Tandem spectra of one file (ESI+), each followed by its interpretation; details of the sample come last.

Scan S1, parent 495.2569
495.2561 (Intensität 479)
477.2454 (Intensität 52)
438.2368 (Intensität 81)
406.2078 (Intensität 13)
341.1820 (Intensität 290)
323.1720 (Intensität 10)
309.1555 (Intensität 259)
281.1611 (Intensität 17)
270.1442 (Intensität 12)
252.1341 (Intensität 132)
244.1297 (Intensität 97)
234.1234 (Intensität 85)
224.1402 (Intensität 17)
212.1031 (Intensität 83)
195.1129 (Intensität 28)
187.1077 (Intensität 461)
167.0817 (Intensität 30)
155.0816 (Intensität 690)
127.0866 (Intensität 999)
Ion C22H35N6O7+, likely [M+H]+ of C22H34N6O7; structure open. Class: Polypeptides. Estimated probability 1.00. Retention time: 49 s.
Candidates for C22H34N6O7 [M+H]+, with the chance of each: CC(NC(=O)C1CCCN1C(=O)CNC(=O)C1CCCN1C(=O)C1CCCN1C(=O)CN)C(=O)O (in silico) (0.20); something else (0.80)
Peaks: 127.0866: C6H11N2O+; 155.0816: C7H11N2O2+; 187.1077: C8H15N2O3+; 212.1031: C9H14N3O3+; 234.1234: C12H16N3O2+; 244.1297: C10H18N3O4+; 252.1341: C12H18N3O3+; 309.1555: C14H21N4O4+ loss of C8H14N2O3; 341.1820: C15H25N4O5+ loss of C7H10N2O2; 477.2454: C22H33N6O6+ loss of H2O; 495.2561: C22H35N6O7+ (precursor)

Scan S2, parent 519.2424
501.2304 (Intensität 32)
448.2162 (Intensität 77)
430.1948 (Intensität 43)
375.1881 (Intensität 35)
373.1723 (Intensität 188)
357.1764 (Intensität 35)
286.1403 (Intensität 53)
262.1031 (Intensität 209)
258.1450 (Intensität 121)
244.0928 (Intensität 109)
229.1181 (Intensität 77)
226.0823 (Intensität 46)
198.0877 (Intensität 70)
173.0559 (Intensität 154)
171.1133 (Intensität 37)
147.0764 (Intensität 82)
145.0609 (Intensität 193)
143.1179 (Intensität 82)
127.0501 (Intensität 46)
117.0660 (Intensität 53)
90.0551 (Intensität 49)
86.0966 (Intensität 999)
Ion C20H35N6O10+, likely [M+H]+ of C20H34N6O10; structure open. Class: Polypeptides. Estimated probability 0.97. Retention time: 64 s.
Peaks: 86.0966: C5H12N+; 90.0551: C3H8NO2+; 117.0660: C4H9N2O2+; 127.0501: C5H7N2O2+; 143.1179: C7H15N2O+; 145.0609: C5H9N2O3+; 147.0764: C5H11N2O3+; 173.0559: C6H9N2O4+; 198.0877: C8H12N3O3+; 226.0823: C9H12N3O4+; 229.1181: C10H17N2O4+; 244.0928: C9H14N3O5+; 258.1450: C11H20N3O4+; 262.1031: C9H16N3O6+; 286.1403: C12H20N3O5+; 373.1723: C15H25N4O7+ loss of C5H10N2O3

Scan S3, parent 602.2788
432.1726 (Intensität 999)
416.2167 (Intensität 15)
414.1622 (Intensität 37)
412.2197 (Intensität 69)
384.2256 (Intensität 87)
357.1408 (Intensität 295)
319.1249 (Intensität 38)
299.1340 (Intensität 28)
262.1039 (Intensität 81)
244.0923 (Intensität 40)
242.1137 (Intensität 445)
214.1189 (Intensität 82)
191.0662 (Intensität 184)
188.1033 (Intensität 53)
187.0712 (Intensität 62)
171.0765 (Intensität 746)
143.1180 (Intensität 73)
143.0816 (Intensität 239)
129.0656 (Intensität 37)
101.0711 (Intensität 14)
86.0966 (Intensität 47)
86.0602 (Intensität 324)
Ion C24H40N7O11+, likely [M+H]+ of C24H39N7O11; structure open. Estimated probability 0.99. Retention time: 76 s.
Peaks: 86.0602: C4H8NO+; 86.0966: C5H12N+; 143.0816: C6H11N2O2+; 143.1180: C7H15N2O+; 171.0765: C7H11N2O3+; 187.0712: C7H11N2O4+; 188.1033: C7H14N3O3+; 191.0662: C6H11N2O5+; 214.1189: C9H16N3O3+; 242.1137: C10H16N3O4+; 432.1726: C16H26N5O9+ loss of C8H14N2O2

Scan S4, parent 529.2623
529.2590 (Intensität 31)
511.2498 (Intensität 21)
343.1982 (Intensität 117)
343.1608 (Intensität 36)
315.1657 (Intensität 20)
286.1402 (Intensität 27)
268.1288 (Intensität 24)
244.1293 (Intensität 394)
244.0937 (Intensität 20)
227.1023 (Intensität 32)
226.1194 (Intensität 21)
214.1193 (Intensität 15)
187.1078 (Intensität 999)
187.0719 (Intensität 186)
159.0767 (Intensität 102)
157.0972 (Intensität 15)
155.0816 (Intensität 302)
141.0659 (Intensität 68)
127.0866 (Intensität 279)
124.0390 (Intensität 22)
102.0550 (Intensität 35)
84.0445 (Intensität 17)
Ion C22H37N6O9+, likely [M+H]+ of C22H36N6O9; structure open. Estimated probability 0.96. Retention time: 63 s.
Candidates for C22H36N6O9 [M+H]+, with the chance of each: CC(NC(=O)C1CCCN1C(=O)CNC(=O)C(NC(=O)C(CCC(=O)O)NC(=O)CN)C(C)C)C(=O)O (in silico) (0.14); something else (0.86)
Peaks: 127.0866: C6H11N2O+; 141.0659: C6H9N2O2+; 155.0816: C7H11N2O2+; 159.0767: C6H11N2O3+; 187.1078: C8H15N2O3+; 244.1293: C10H18N3O4+; 343.1982: C15H27N4O5+ loss of C7H10N2O4; 529.2590: C22H37N6O9+ (precursor)

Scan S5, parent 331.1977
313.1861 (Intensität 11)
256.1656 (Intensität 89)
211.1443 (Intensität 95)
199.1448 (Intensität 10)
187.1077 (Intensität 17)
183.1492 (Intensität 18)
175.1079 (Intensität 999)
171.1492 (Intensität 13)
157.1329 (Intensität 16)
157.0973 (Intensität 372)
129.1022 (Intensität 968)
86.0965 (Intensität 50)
Ion C14H27N4O5+, likely [M+H]+ of C14H26N4O5; structure open. Estimated probability 0.99. Retention time: 36 s.
Candidates for C14H26N4O5 [M+H]+, with the chance of each: CC(C)C(NC(=O)CN)C(=O)NC(C(=O)NCC(=O)O)C(C)C (in silico) (0.15); something else (0.85)
Peaks: 86.0965: C5H12N+; 129.1022: C6H13N2O+; 157.0973: C7H13N2O2+ loss of C7H14N2O3; 175.1079: C7H15N2O3+ loss of C7H12N2O2; 211.1443: C11H19N2O2+ loss of C3H8N2O3; 256.1656: C12H22N3O3+ loss of C2H5NO2

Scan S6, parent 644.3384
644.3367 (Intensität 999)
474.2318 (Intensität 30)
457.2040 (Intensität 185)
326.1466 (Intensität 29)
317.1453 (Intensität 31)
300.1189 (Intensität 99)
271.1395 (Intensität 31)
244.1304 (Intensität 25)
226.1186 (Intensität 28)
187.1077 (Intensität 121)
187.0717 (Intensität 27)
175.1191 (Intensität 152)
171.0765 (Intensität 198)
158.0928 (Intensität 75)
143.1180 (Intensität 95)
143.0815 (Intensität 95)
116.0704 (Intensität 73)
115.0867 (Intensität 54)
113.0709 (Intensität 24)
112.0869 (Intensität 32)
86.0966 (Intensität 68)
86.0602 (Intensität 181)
Ion C26H46N9O10+, likely [M+H]+ of C26H45N9O10; structure open. Estimated probability 0.99. Retention time: 37 s.
Candidates for C26H45N9O10 [M+H]+, with the chance of each: CC(C)CC(NC(=O)CN)C(=O)N1CC(O)CC1C(=O)NCC(=O)NC(CCC(=O)O)C(=O)NC(CCCN=C(N)N)C(=O)O (0.11); CCC(C)C(NC(=O)CN)C(=O)N1CC(O)CC1C(=O)NCC(=O)NC(CCC(=O)O)C(=O)NC(CCCNC(=N)N)C(=O)O (in silico) (0.03); something else (0.86)
Peaks: 86.0602: C4H8NO+; 86.0966: C5H12N+; 112.0869: C5H10N3+; 113.0709: C5H9N2O+; 115.0867: C5H11N2O+; 116.0704: C5H10NO2+; 143.0815: C6H11N2O2+; 143.1180: C7H15N2O+; 158.0928: C6H12N3O2+; 171.0765: C7H11N2O3+; 175.1191: C6H15N4O2+; 187.0717: C7H11N2O4+; 187.1077: C8H15N2O3+; 226.1186: C10H16N3O3+; 300.1189: C12H18N3O6+; 457.2040: C18H29N6O8+ loss of C8H17N3O2; 644.3367: C26H46N9O10+ (precursor)

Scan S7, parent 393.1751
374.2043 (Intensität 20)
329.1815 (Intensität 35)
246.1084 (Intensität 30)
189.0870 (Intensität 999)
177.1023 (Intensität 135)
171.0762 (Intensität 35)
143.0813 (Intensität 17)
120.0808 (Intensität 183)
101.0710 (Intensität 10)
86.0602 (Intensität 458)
Ion C18H25N4O6+, likely [M+H]+ of C18H24N4O6; structure open. Estimated probability 1.00. Retention time: 49 s.
Candidates for C18H24N4O6 [M+H]+, with the chance of each: NC(Cc1ccccc1)C(=O)NCC(=O)N1CC(O)CC1C(=O)NCC(=O)O (in silico) (0.19); NCC(=O)NC(Cc1ccccc1)C(=O)N1CC(O)CC1C(=O)NCC(=O)O (in silico) (0.03); something else (0.78)
Peaks: 86.0602: C4H8NO+; 120.0808: C8H10N+; 177.1023: C10H13N2O+; 189.0870: C7H13N2O4+

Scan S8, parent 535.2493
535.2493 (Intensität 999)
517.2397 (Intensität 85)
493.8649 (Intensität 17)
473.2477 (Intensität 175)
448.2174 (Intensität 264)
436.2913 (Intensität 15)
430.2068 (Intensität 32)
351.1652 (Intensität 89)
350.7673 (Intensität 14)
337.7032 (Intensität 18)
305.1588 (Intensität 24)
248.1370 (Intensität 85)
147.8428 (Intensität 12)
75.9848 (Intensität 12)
Ion C22H36N6NaO8+, likely [M+Na]+ of C22H36N6O8; structure open. Estimated probability 0.98. Retention time: 54 s.
Candidates for C22H36N6O8 [M+Na]+, with the chance of each: CC(C)C(NC(=O)C1CCCN1C(=O)CN)C(=O)NCC(=O)N1CCCC1C(=O)NC(CO)C(=O)O (0.19); something else (0.81)
Peaks: 248.1370: C11H19N3NaO2+; 430.2068: C19H29N5NaO5+ loss of C3H7NO3; 473.2477: C21H34N6NaO5+ loss of CH2O3; 517.2397: C22H34N6NaO7+ loss of H2O; 535.2493: C22H36N6NaO8+ (precursor)

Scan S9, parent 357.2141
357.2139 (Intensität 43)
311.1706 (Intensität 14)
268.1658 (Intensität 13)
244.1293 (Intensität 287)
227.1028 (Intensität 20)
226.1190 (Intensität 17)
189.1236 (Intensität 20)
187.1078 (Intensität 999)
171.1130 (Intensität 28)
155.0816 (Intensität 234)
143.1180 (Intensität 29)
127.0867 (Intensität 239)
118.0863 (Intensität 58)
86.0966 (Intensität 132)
Ion C16H29N4O5+, likely [M+H]+ of C16H28N4O5; structure open. Estimated probability 0.98. Retention time: 61 s.
Candidates for C16H28N4O5 [M+H]+, with the chance of each: CC(C)CC(N)C(=O)NCC(=O)N1CCCC1C(=O)NC(C)C(=O)O (in silico) (0.09); CCC(C)C(N)C(=O)NCC(=O)N1CCCC1C(=O)NC(C)C(=O)O (in silico) (0.08); something else (0.83)
Peaks: 86.0966: C5H12N+; 118.0863: C5H12NO2+; 127.0867: C6H11N2O+; 155.0816: C7H11N2O2+; 187.1078: C8H15N2O3+ loss of C8H14N2O2; 244.1293: C10H18N3O4+ loss of C6H11NO; 357.2139: C16H29N4O5+ (precursor)

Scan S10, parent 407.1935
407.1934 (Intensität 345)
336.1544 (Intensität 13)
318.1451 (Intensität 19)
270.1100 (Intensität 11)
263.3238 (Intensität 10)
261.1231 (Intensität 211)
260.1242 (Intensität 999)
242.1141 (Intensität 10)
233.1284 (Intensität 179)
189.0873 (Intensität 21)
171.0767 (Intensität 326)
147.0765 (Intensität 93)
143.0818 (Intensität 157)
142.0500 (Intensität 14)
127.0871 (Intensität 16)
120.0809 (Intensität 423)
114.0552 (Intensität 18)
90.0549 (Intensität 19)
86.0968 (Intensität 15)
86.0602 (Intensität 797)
Ion C19H27N4O6+, likely [M+H]+ of C19H26N4O6; structure open. Estimated probability 1.00. Retention time: 42 s.
Candidates for C19H26N4O6 [M+H]+, with the chance of each: CC(NC(=O)CNC(=O)C1CC(O)CN1C(=O)C(N)Cc1ccccc1)C(=O)O (in silico) (0.20); something else (0.80)
Peaks: 86.0602: C4H8NO+; 120.0809: C8H10N+; 143.0818: C6H11N2O2+; 147.0765: C5H11N2O3+; 171.0767: C7H11N2O3+; 233.1284: C13H17N2O2+ loss of C6H10N2O4; 260.1242: C10H18N3O5+ loss of C9H9NO; 261.1231: C14H17N2O3+ loss of C5H10N2O3; 407.1934: C19H27N4O6+ (precursor)

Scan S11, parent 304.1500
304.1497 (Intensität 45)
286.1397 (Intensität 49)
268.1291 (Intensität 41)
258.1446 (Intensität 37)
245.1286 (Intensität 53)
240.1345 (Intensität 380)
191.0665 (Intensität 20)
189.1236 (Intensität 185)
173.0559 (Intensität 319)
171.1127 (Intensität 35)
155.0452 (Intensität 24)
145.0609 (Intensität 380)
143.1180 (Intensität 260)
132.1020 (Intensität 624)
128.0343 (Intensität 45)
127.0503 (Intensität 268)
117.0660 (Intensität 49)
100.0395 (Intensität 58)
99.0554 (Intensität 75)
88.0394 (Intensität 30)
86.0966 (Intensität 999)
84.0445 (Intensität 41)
Ion C12H22N3O6+, likely [M+H]+ of C12H21N3O6; structure open. Estimated probability 1.00. Retention time: 58 s.
Candidates for C12H21N3O6 [M+H]+, with the chance of each: Asp-Gly-Leu, CC(C)CC(NC(=O)CNC(=O)C(N)CC(=O)O)C(=O)O (0.17); Asp-Gly-Ile, CCC(C)C(NC(=O)CNC(=O)C(N)CC(=O)O)C(=O)O (0.09); something else (0.74)
Peaks: 84.0445: C4H6NO+; 86.0966: C5H12N+; 99.0554: C4H7N2O+; 100.0395: C4H6NO2+; 117.0660: C4H9N2O2+ loss of C8H13NO4; 127.0503: C5H7N2O2+ loss of C7H15NO4; 128.0343: C5H6NO3+ loss of C7H16N2O3; 132.1020: C6H14NO2+ loss of C6H8N2O4; 143.1180: C7H15N2O+ loss of C5H7NO5; 145.0609: C5H9N2O3+ loss of C7H13NO3; 173.0559: C6H9N2O4+ loss of C6H13NO2; 189.1236: C8H17N2O3+ loss of C4H5NO3; 240.1345: C11H18N3O3+ loss of CH2O2 + H2O; 268.1291: C12H18N3O4+ loss of 2 H2O; 286.1397: C12H20N3O5+ loss of H2O; 304.1497: C12H22N3O6+ (precursor)

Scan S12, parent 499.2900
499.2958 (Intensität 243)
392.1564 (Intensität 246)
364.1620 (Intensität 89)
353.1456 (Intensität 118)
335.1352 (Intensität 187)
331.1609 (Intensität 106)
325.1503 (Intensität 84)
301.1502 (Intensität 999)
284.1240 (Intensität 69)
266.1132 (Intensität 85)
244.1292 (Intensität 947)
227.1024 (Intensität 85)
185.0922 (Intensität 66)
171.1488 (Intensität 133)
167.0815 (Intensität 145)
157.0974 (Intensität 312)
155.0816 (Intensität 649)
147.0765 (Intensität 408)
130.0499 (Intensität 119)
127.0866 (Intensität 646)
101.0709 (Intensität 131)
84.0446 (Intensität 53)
Ion C22H39N6O7+, likely [M+H]+ of C22H38N6O7; structure open. Estimated probability 0.91. Retention time: 46 s.
Candidates for C22H38N6O7 [M+H]+, with the chance of each: CC(C)C(N)C(=O)NC(C(=O)NCC(=O)N1CCCC1C(=O)NC(CCC(N)=O)C(=O)O)C(C)C (in silico) (0.17); something else (0.83)
Peaks: 84.0446: C4H6NO+; 101.0709: C4H9N2O+; 127.0866: C6H11N2O+; 130.0499: C5H8NO3+; 147.0765: C5H11N2O3+; 155.0816: C7H11N2O2+; 157.0974: C7H13N2O2+; 167.0815: C8H11N2O2+; 171.1488: C9H19N2O+; 185.0922: C8H13N2O3+; 227.1024: C10H15N2O4+; 244.1292: C10H18N3O4+; 266.1132: C12H16N3O4+; 284.1240: C12H18N3O5+; 301.1502: C12H21N4O5+ loss of C10H18N2O2; 325.1503: C14H21N4O5+ loss of C8H18N2O2; 331.1609: C13H23N4O6+ loss of C9H16N2O; 335.1352: C17H21NO6+•; 353.1456: C15H21N4O6+ loss of C7H18N2O

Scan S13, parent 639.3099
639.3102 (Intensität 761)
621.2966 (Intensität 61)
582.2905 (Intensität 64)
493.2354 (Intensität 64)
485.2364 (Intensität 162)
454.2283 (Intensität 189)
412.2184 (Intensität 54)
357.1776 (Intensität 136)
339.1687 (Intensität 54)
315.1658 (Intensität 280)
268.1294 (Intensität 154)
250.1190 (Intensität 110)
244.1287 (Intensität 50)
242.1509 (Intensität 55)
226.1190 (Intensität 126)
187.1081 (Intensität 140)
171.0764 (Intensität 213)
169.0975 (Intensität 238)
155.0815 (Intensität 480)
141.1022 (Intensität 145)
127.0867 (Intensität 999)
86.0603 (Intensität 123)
Ion C27H43N8O10+, likely [M+H]+ of C27H42N8O10; structure open. Estimated probability 0.91. Retention time: 39 s.
Candidates for C27H42N8O10 [M+H]+, with the chance of each: CC(NC(=O)CNC(=O)C(C)NC(=O)C1CCCN1C(=O)CNC(=O)C1CC(O)CN1C(=O)C1CCCN1C(=O)CN)C(=O)O (in silico) (0.15); something else (0.85)
Peaks: 86.0603: C4H8NO+; 127.0867: C6H11N2O+; 141.1022: C7H13N2O+; 155.0815: C7H11N2O2+; 169.0975: C8H13N2O2+; 171.0764: C7H11N2O3+; 187.1081: C8H15N2O3+; 226.1190: C10H16N3O3+; 242.1509: C11H20N3O3+; 244.1287: C10H18N3O4+; 250.1190: C12H16N3O3+; 268.1294: C12H18N3O4+; 339.1687: C16H19N8O+; 493.2354: C17H33N8O9+ loss of C10H10O; 582.2905: C25H40N7O9+ loss of C2H3NO; 639.3102: C27H43N8O10+ (precursor)

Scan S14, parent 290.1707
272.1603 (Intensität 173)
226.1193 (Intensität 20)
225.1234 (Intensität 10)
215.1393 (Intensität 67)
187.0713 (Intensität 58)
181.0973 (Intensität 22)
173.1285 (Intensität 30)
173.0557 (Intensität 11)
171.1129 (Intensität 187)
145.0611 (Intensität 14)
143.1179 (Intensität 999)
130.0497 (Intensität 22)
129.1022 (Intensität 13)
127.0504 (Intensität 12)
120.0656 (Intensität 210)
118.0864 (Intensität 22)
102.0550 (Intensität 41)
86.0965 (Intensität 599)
Ion C12H24N3O5+, likely [M+H]+ of C12H23N3O5; structure open. Class: Carboxylic acids and derivatives. Estimated probability 0.94. Retention time: 35 s.
Candidates for C12H23N3O5 [M+H]+, with the chance of each: Leu-Ser-Ala, CC(C)CC(N)C(=O)NC(CO)C(=O)NC(C)C(=O)O (0.08); Ser-Leu-Ala, CC(C)CC(NC(=O)C(N)CO)C(=O)NC(C)C(=O)O (0.07); Gly-Leu-Thr, CC(C)CC(NC(=O)CN)C(=O)NC(C(=O)O)C(C)O (0.06); something else (0.79)
Peaks: 86.0965: C5H12N+; 102.0550: C4H8NO2+ loss of C8H16N2O3; 120.0656: C4H10NO3+ loss of C8H14N2O2; 143.1179: C7H15N2O+ loss of C5H9NO4; 171.1129: C8H15N2O2+ loss of C4H9NO3; 187.0713: C7H11N2O4+ loss of C5H13NO; 215.1393: C10H19N2O3+ loss of C2H5NO2; 272.1603: C12H22N3O4+ loss of H2O

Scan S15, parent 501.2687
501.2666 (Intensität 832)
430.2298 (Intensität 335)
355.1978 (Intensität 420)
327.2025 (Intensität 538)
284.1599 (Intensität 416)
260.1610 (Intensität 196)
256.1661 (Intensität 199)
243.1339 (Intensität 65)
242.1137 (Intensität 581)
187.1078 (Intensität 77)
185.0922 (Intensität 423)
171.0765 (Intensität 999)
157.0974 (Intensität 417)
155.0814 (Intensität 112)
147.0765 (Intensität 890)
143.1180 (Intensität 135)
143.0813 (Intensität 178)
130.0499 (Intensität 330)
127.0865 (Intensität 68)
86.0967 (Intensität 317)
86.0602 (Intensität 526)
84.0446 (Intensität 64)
Ion C21H37N6O8+, likely [M+H]+ of C21H36N6O8; structure open. Estimated probability 0.96. Retention time: 43 s.
Peaks: 84.0446: C4H6NO+; 86.0602: C4H8NO+; 86.0967: C5H12N+; 127.0865: C6H11N2O+; 130.0499: C5H8NO3+; 143.0813: C6H11N2O2+; 143.1180: C7H15N2O+; 147.0765: C5H11N2O3+; 155.0814: C7H11N2O2+; 157.0974: C7H13N2O2+; 171.0765: C7H11N2O3+; 185.0922: C8H13N2O3+; 187.1078: C8H15N2O3+; 242.1137: C10H16N3O4+; 243.1339: C11H19N2O4+; 256.1661: C12H22N3O3+; 260.1610: C11H22N3O4+; 284.1599: C13H22N3O4+; 355.1978: C16H27N4O5+ loss of C5H10N2O3; 430.2298: C18H32N5O7+ loss of C3H5NO; 501.2666: C21H37N6O8+ (precursor)

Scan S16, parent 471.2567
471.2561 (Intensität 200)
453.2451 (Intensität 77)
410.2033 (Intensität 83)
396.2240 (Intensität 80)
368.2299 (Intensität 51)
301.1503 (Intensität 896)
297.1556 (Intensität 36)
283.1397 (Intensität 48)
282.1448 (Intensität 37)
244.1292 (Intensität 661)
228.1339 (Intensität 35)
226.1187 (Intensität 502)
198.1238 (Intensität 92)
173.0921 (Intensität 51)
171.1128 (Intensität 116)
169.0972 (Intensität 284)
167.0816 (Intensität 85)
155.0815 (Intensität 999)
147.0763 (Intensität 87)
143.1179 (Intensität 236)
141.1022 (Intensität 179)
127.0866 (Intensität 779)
Ion C20H35N6O7+, likely [M+H]+ of C20H34N6O7; structure open. Class: Polypeptides. Estimated probability 0.94. Retention time: 38 s.
Candidates for C20H34N6O7 [M+H]+, with the chance of each: CC(N)C(=O)NC(C(=O)NCC(=O)N1CCCC1C(=O)NC(C)C(=O)NCC(=O)O)C(C)C (in silico) (0.11); something else (0.89)
Peaks: 127.0866: C6H11N2O+; 141.1022: C7H13N2O+; 143.1179: C7H15N2O+; 147.0763: C5H11N2O3+; 155.0815: C7H11N2O2+; 167.0816: C8H11N2O2+; 169.0972: C8H13N2O2+; 171.1128: C8H15N2O2+; 173.0921: C7H13N2O3+; 198.1238: C9H16N3O2+; 226.1187: C10H16N3O3+; 244.1292: C10H18N3O4+; 283.1397: C12H19N4O4+ loss of C8H16N2O3; 301.1503: C12H21N4O5+ loss of C8H14N2O2; 368.2299: C17H30N5O4+ loss of C3H5NO3; 396.2240: C18H30N5O5+ loss of C2H5NO2; 410.2033: C18H28N5O6+ loss of C2H7NO; 453.2451: C20H33N6O6+ loss of H2O; 471.2561: C20H35N6O7+ (precursor)

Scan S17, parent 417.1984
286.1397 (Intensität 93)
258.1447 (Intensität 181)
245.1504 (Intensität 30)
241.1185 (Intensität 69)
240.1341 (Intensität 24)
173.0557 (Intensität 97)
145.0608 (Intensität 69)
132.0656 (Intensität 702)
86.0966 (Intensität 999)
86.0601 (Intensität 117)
Ion C17H29N4O8+, likely [M+H]+ of C17H28N4O8; structure open. Class: Carboxylic acids and derivatives. Estimated probability 1.00. Retention time: 70 s.
Candidates for C17H28N4O8 [M+H]+, with the chance of each: CCC(C)C(NC(=O)C(CC(=O)O)NC(=O)CN)C(=O)N1CC(O)CC1C(=O)O (in silico) (0.15); CC(C)CC(NC(=O)C(CC(=O)O)NC(=O)CN)C(=O)N1CC(O)CC1C(=O)O (in silico) (0.04); something else (0.81)
Peaks: 86.0601: C4H8NO+; 86.0966: C5H12N+; 132.0656: C5H10NO3+; 145.0608: C5H9N2O3+; 173.0557: C6H9N2O4+; 241.1185: C11H17N2O4+ loss of C6H12N2O4; 258.1447: C11H20N3O4+ loss of C6H9NO4; 286.1397: C12H20N3O5+ loss of C5H9NO3

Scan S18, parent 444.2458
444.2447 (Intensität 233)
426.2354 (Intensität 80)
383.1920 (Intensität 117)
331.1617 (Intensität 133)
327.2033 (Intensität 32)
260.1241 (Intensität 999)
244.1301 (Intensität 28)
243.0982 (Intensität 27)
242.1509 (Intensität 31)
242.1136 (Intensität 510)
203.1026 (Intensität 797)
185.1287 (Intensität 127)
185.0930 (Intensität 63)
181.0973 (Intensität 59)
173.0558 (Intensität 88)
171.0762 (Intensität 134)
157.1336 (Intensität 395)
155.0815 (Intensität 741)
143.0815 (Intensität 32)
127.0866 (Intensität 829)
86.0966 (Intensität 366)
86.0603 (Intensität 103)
Ion C19H34N5O7+, likely [M+H]+ of C19H33N5O7; structure open. Estimated probability 0.99. Retention time: 54 s.
Peaks: 86.0603: C4H8NO+; 86.0966: C5H12N+; 127.0866: C6H11N2O+; 155.0815: C7H11N2O2+; 157.1336: C8H17N2O+; 171.0762: C7H11N2O3+; 173.0558: C6H9N2O4+; 181.0973: C9H13N2O2+; 185.0930: C8H13N2O3+; 185.1287: C9H17N2O2+; 203.1026: C8H15N2O4+; 242.1136: C10H16N3O4+; 260.1241: C10H18N3O5+ loss of C9H16N2O2; 331.1617: C13H23N4O6+ loss of C6H11NO; 383.1920: C17H27N4O6+ loss of C2H7NO; 426.2354: C19H32N5O6+ loss of H2O; 444.2447: C19H34N5O7+ (precursor)

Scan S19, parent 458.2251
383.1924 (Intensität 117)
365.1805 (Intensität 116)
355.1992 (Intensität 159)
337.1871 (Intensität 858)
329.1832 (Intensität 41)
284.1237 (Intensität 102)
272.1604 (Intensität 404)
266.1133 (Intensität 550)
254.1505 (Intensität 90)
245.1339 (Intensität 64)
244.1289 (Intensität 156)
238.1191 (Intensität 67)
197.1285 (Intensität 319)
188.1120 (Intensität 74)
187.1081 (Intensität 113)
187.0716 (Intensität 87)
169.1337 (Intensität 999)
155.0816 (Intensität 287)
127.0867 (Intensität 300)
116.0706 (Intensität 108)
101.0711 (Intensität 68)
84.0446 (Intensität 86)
Ion C19H32N5O8+, likely [M+H]+ of C19H31N5O8; structure open. Estimated probability 0.99. Retention time: 40 s.
Candidates for C19H31N5O8 [M+H]+, with the chance of each: CC(C)C(NC(=O)C1CCCN1C(=O)CNC(=O)C(N)CCC(=O)O)C(=O)NCC(=O)O (in silico) (0.18); something else (0.82)
Peaks: 84.0446: C4H6NO+; 101.0711: C4H9N2O+; 116.0706: C5H10NO2+; 127.0867: C6H11N2O+; 155.0816: C7H11N2O2+; 169.1337: C9H17N2O+; 187.0716: C7H11N2O4+; 187.1081: C8H15N2O3+; 197.1285: C10H17N2O2+; 238.1191: C11H16N3O3+; 244.1289: C10H18N3O4+; 254.1505: C12H20N3O3+; 266.1133: C12H16N3O4+ loss of C7H16N2O4; 272.1604: C12H22N3O4+ loss of C7H10N2O4; 284.1237: C12H18N3O5+ loss of C7H14N2O3; 329.1832: C14H25N4O5+ loss of C5H7NO3; 383.1924: C17H27N4O6+ loss of C2H5NO2

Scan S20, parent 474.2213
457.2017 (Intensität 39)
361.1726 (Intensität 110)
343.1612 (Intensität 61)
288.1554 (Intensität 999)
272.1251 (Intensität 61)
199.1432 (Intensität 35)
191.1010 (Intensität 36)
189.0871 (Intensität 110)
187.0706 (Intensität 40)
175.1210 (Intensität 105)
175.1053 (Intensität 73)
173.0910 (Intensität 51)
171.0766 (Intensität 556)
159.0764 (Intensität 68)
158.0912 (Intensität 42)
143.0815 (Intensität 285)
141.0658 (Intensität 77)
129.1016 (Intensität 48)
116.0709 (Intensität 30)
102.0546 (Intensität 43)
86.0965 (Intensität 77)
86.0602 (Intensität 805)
Ion C19H32N5O9+, likely [M+H]+ of C19H31N5O9; structure open. Estimated probability 0.93. Retention time: 40 s.
Candidates for C19H31N5O9 [M+H]+, with the chance of each: CC(C)C(NC(=O)CNC(=O)C1CC(O)CN1C(=O)C(CCC(=O)O)NC(=O)CN)C(=O)O (in silico) (0.18); something else (0.82)
Peaks: 86.0602: C4H8NO+; 86.0965: C5H12N+; 102.0546: C4H8NO2+; 129.1016: C6H13N2O+; 141.0658: C6H9N2O2+; 143.0815: C6H11N2O2+; 159.0764: C6H11N2O3+; 171.0766: C7H11N2O3+; 189.0871: C7H13N2O4+; 272.1251: C11H18N3O5+; 288.1554: C12H22N3O5+ loss of C7H10N2O4; 343.1612: C14H23N4O6+ loss of C5H9NO3; 361.1726: C14H25N4O7+ loss of C5H7NO2

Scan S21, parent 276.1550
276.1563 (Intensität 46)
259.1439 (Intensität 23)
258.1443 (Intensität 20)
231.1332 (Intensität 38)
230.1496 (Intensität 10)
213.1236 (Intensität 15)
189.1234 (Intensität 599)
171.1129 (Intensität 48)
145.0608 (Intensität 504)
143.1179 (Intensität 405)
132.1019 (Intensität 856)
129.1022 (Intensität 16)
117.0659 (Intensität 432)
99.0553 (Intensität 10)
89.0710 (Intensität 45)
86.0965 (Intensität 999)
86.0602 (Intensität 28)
Ion C11H22N3O5+, likely [M+H]+ of C11H21N3O5; structure open. Estimated probability 0.98. Retention time: 47 s.
Candidates for C11H21N3O5 [M+H]+, with the chance of each: Ser-Gly-Leu, CC(C)CC(NC(=O)CNC(=O)C(N)CO)C(=O)O (0.45); Ser-Gly-Ile, CCC(C)C(NC(=O)CNC(=O)C(N)CO)C(=O)O (0.05); something else (0.50)
Peaks: 86.0965: C5H12N+ loss of C6H10N2O5; 89.0710: C3H9N2O+ loss of C8H13NO4; 117.0659: C4H9N2O2+ loss of C7H13NO3; 132.1019: C6H14NO2+ loss of C5H8N2O3; 143.1179: C7H15N2O+ loss of C4H7NO4; 145.0608: C5H9N2O3+ loss of C6H13NO2; 171.1129: C8H15N2O2+ loss of C3H7NO3; 189.1234: C8H17N2O3+ loss of C3H5NO2; 276.1563: C11H22N3O5+ (precursor)

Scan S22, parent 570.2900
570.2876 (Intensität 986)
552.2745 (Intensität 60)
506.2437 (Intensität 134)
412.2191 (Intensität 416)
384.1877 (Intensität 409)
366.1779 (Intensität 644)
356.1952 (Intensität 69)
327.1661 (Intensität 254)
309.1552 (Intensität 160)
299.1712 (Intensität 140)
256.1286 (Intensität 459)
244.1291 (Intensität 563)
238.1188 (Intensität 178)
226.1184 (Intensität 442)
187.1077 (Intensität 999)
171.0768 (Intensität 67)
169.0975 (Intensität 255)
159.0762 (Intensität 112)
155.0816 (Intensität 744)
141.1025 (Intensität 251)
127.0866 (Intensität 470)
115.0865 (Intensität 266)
Ion C24H40N7O9+, likely [M+H]+ of C24H39N7O9; structure open. Estimated probability 0.96. Retention time: 37 s.
Peaks: 115.0865: C5H11N2O+; 127.0866: C6H11N2O+; 141.1025: C7H13N2O+; 155.0816: C7H11N2O2+; 159.0762: C6H11N2O3+; 169.0975: C8H13N2O2+; 171.0768: C7H11N2O3+; 187.1077: C8H15N2O3+; 226.1184: C10H16N3O3+; 238.1188: C11H16N3O3+; 244.1291: C10H18N3O4+; 256.1286: C11H18N3O4+; 366.1779: C16H24N5O5+; 384.1877: C16H26N5O6+ loss of C8H14N2O3; 412.2191: C18H30N5O6+ loss of C6H10N2O3; 570.2876: C24H40N7O9+ (precursor)

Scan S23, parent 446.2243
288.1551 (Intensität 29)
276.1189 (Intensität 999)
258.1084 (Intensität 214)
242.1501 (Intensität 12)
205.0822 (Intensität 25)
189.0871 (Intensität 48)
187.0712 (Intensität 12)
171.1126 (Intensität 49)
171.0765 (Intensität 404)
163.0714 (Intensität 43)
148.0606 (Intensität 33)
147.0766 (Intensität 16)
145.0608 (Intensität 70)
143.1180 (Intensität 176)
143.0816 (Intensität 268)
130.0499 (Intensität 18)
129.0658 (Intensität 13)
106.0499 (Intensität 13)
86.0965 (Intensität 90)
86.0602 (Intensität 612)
Ion C18H32N5O8+, likely [M+H]+ of C18H31N5O8; structure open. Estimated probability 0.99. Retention time: 36 s.
Candidates for C18H31N5O8 [M+H]+, with the chance of each: CC(C)CC(NC(=O)CN)C(=O)N1CC(O)CC1C(=O)NCC(=O)NC(CO)C(=O)O (in silico) (0.07); CCC(C)C(NC(=O)CN)C(=O)N1CC(O)CC1C(=O)NCC(=O)NC(CO)C(=O)O (in silico) (0.04); something else (0.89)
Peaks: 86.0602: C4H8NO+; 86.0965: C5H12N+; 143.0816: C6H11N2O2+; 143.1180: C7H15N2O+; 145.0608: C5H9N2O3+; 163.0714: C5H11N2O4+; 171.0765: C7H11N2O3+; 171.1126: C8H15N2O2+; 189.0871: C7H13N2O4+; 258.1084: C10H16N3O5+ loss of C8H16N2O3; 276.1189: C10H18N3O6+ loss of C8H14N2O2

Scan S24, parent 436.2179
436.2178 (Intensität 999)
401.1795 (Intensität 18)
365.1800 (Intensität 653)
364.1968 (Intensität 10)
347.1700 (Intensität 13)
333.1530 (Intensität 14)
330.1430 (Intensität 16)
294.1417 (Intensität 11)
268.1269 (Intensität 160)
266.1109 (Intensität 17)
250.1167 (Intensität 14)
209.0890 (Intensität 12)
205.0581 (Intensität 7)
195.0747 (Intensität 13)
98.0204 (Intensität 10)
Ion C18H31N5NaO6+, likely [M+Na]+ of C18H31N5O6; structure open. Estimated probability 0.98. Retention time: 41 s.
Candidates for C18H31N5O6 [M+Na]+, with the chance of each: CC(N)C(=O)NC(C(=O)NCC(=O)N1CCCC1C(=O)NC(C)C(=O)O)C(C)C (0.43); something else (0.57)
Peaks: 268.1269: C10H19N3NaO4+ loss of C8H12N2O2; 365.1800: C15H26N4NaO5+ loss of C3H5NO; 436.2178: C18H31N5NaO6+ (precursor)

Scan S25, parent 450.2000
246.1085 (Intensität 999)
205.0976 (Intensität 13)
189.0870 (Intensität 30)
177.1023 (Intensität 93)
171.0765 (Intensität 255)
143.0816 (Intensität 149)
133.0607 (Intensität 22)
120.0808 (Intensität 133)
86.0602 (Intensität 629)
The ion is C20H28N5O7+. Estimated probability 0.95. Retention time: 77 s.
Peaks: 86.0602: C4H8NO+; 120.0808: C8H10N+; 143.0816: C6H11N2O2+; 171.0765: C7H11N2O3+; 177.1023: C10H13N2O+; 246.1085: C9H16N3O5+

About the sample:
Species: Pseudomonas sp. 1606
Acquired on: Q Exactive
Preparation in this study: Bacteria grown on solid KB agar; agar extracts analysed by LC-MS/MS on a Q Exactive.
Study design: Interaction between Pseudomonas sp. 1606 and Bacillus velezensis FZB42 grown on solid KB medium. Monocultures, co-cultures with FZB42 and mutants, and interaction areas were sampled at 24 h and 48 h.
Time: 24 h
Title: Pseud Bac interaction
MassIVE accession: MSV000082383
